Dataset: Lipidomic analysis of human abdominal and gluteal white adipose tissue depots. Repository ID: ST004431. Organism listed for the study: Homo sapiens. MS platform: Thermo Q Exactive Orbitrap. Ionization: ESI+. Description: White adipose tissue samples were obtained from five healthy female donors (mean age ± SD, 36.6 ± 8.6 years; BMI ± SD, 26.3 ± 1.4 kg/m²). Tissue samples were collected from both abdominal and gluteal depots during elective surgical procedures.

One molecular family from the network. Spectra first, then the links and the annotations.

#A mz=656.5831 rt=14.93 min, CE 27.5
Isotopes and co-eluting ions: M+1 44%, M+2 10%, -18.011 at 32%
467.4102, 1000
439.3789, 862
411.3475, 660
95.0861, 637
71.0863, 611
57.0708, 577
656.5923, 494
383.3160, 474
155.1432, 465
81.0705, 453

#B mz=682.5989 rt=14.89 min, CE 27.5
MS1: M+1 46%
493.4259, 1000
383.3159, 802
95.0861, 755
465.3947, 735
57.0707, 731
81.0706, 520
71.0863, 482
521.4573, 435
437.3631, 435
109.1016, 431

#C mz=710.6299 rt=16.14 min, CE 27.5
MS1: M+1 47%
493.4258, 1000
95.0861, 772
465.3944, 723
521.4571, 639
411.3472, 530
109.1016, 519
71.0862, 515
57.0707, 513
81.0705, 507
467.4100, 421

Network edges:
C vs B: delta m/z 28.0310, +C2H4
B vs A: delta m/z 26.0158, +C2H2

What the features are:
B: Fragment formulas: 493.4259 C31H57O4+, 383.3159 C23H43O4+. triacylglycerol; TG 38:1; C41H76O6; [M+NH4]+. Only the total of carbons and double bonds is known.
C: [M+NH4]+ of TG 40:1, C43H80O6 (rule-based lipid annotation).
A: Main product ions: 467.4102 C29H55O4+, 439.3789 C27H51O4+. [M+NH4]+ of TG 36:0, C39H74O6 (rule-based lipid annotation).
